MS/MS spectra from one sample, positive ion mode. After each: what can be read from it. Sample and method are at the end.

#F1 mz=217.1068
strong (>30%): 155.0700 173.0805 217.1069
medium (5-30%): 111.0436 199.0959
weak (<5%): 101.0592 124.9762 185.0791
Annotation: Best formula C10H16O5 as [M+H]+; not identified further. Observed at 1.4 min.
Fragment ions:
m/z 217.1069 precursor
m/z 199.0959 C10H15O4+
m/z 173.0805 C8H13O4+
m/z 155.0700 C8H11O3+
m/z 111.0436 C6H7O2+
m/z 101.0592 C5H9O2+

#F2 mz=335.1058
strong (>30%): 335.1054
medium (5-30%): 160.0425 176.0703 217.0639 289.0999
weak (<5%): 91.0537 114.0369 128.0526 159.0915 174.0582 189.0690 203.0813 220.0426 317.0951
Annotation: Tentative: Penicillin G (C16H18N2O4S, [M+H]+), CC1(C)SC2C(N=C(O)Cc3ccccc3)C(=O)N2C1C(=O)O, or a close isomer. Class: Carboxylic acids and derivatives. Observed at 2.8 min.
Fragment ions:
m/z 335.1054 precursor
m/z 317.0951 C16H17N2O3S+
m/z 289.0999 C15H17N2O2S+
m/z 220.0426 C11H10NO2S+
m/z 217.0639 C8H13N2O3S+
m/z 203.0813 C11H11N2O2+
m/z 176.0703 C10H10NO2+
m/z 174.0582 C7H12NO2S+
m/z 160.0425 C6H10NO2S+
m/z 128.0526 C6H10NS+
m/z 114.0369 C5H8NS+
m/z 91.0537 C7H7+

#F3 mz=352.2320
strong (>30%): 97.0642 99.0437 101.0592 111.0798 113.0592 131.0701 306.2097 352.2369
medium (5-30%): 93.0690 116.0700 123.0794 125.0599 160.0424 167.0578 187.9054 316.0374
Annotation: Ion formula C16H34NO7+; adduct and structure open. (p = 0.98). Observed at 3.1 min.
Fragment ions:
m/z 167.0578 C8H9NO3+•
m/z 131.0701 C6H11O3+
m/z 125.0599 C7H9O2+
m/z 123.0794 C8H11O+
m/z 113.0592 C6H9O2+
m/z 111.0798 C7H11O+
m/z 101.0592 C5H9O2+
m/z 99.0437 C5H7O2+
m/z 97.0642 C6H9O+
m/z 93.0690 C7H9+

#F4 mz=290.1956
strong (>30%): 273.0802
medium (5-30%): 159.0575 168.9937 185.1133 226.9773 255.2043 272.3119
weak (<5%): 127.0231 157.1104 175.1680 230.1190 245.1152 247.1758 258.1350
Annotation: No confident match or formula. Observed at 4.1 min.

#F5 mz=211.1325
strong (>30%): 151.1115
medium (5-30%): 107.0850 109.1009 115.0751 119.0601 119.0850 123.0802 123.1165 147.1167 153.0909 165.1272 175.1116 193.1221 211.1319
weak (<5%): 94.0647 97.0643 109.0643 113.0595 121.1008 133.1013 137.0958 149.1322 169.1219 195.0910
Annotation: Ion C12H19O3+, likely [M+H]+ of C12H18O3; structure open. Likely class: Lactones. (p = 0.96). Observed at 4.6 min.
Chance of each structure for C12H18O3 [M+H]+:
Jasmonic acid, CCC=CCC1C(=O)CCC1CC(=O)O 0.24
9-ethyl-6,12-dioxatricyclo[7.2.1.01,7]dodecan-5-one, CCC12CCC3(CCCC(=O)OC3C1)O2 0.09
4a,7,7-trimethyl-4,6,8,8a-tetrahydro-3H-chromene-2,5-dione, CC1(C)CC(=O)C2(C)CCC(=O)OC2C1 0.04
2,5'-dimethyl-5'-vinylhexahydro-2,2'-bifuran-5(2h)-one, C=CC1(C)CCC(C2(C)CCC(=O)O2)O1 0.03
something else 0.60
Fragment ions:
m/z 211.1319 precursor
m/z 193.1221 C12H17O2+
m/z 175.1116 C12H15O+
m/z 165.1272 C11H17O+
m/z 153.0909 C9H13O2+
m/z 151.1115 C10H15O+
m/z 147.1167 C11H15+
m/z 137.0958 C9H13O+
m/z 123.1165 C9H15+
m/z 123.0802 C8H11O+
m/z 119.0850 C9H11+
m/z 115.0751 C6H11O2+
m/z 109.1009 C8H13+
m/z 107.0850 C8H11+

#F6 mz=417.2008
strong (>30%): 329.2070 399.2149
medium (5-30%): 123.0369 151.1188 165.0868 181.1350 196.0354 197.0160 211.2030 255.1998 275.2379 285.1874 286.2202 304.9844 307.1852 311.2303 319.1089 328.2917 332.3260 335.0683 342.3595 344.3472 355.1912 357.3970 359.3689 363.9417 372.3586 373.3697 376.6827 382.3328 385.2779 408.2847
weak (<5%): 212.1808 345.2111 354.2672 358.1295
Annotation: Unknown. Observed at 4.8 min.

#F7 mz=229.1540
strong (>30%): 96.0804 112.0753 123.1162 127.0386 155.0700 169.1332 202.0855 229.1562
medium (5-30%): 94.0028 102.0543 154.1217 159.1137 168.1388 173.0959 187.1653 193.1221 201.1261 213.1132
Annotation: Ion formula C11H21N2O3+; adduct and structure open. (p = 0.93). Observed at 5.0 min.
Fragment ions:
m/z 229.1562 precursor
m/z 169.1332 C9H17N2O+
m/z 168.1388 C10H18NO+
m/z 155.0700 C8H11O3+
m/z 154.1217 C9H16NO+
m/z 127.0386 C6H7O3+
m/z 123.1162 C9H15+
m/z 112.0753 C6H10NO+
m/z 102.0543 C4H8NO2+
m/z 96.0804 C6H10N+

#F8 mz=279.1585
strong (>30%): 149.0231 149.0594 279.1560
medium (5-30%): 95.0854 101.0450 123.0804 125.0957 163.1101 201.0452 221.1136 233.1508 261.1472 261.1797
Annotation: Ion formula C16H23O4+; adduct and structure open. (p = 0.98). Observed at 5.1 min.
Fragment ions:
m/z 279.1560 precursor
m/z 261.1472 C16H21O3+
m/z 149.0594 C9H9O2+
m/z 149.0231 C8H5O3+
m/z 125.0957 C8H13O+
m/z 123.0804 C8H11O+
m/z 95.0854 C7H11+

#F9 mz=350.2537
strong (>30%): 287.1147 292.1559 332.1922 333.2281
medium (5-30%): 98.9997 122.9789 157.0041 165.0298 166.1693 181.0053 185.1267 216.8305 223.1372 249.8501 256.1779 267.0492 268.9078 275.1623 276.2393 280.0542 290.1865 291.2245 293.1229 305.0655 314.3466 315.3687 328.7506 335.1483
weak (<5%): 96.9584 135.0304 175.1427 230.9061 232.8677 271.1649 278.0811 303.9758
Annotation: No annotation. Observed at 5.2 min.

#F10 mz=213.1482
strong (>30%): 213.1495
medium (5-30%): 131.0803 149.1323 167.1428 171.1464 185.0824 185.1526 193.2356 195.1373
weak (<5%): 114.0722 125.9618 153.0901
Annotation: Ion formula C12H21O3+; adduct and structure open. (p = 0.98). Observed at 5.4 min.
Chance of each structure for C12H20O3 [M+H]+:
CC(C)C1CCC(C)(CCC(=O)O)C1=O 0.09
C=C(C)C1(CC(C)C)CC(CO)OC1=O 0.03
something else 0.88
Fragment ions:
m/z 213.1495 precursor
m/z 195.1373 C12H19O2+
m/z 185.1526 C11H21O2+
m/z 167.1428 C11H19O+
m/z 153.0901 C9H13O2+
m/z 149.1323 C11H17+

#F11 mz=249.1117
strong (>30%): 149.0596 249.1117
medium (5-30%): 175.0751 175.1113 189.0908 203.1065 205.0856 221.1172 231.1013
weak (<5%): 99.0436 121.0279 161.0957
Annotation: Ion formula C14H17O4+; adduct and structure open. (p = 1.00). Observed at 5.6 min.
Fragment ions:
m/z 249.1117 precursor
m/z 231.1013 C14H15O3+
m/z 221.1172 C13H17O3+
m/z 205.0856 C12H13O3+
m/z 203.1065 C13H15O2+
m/z 189.0908 C12H13O2+
m/z 175.1113 C12H15O+
m/z 175.0751 C11H11O2+
m/z 149.0596 C9H9O2+
m/z 121.0279 C7H5O2+
m/z 99.0436 C5H7O2+

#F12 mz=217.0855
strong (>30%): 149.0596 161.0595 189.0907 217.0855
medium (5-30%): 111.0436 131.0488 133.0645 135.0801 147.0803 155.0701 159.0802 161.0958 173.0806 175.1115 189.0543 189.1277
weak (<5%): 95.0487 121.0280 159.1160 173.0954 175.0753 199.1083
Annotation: Ion formula C13H13O3+; adduct and structure open. (p = 1.00). Observed at 6.0 min.
Fragment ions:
m/z 217.0855 precursor
m/z 189.0907 C12H13O2+
m/z 189.0543 C11H9O3+
m/z 161.0958 C11H13O+
m/z 161.0595 C10H9O2+
m/z 159.0802 C11H11O+
m/z 149.0596 C9H9O2+
m/z 147.0803 C10H11O+
m/z 135.0801 C9H11O+
m/z 133.0645 C9H9O+
m/z 131.0488 C9H7O+
m/z 111.0436 C6H7O2+

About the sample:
Organism: Homo sapiens
MS platform: LTQ Orbitrap Velos
Preparation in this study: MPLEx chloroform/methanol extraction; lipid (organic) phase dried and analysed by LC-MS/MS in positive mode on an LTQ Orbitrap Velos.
Treatment: MERS-CoV delta16 mutant infection
Material: Calu-3 2B4 cells
Time: 7 hours
Method: lipidomics, positive mode
Study: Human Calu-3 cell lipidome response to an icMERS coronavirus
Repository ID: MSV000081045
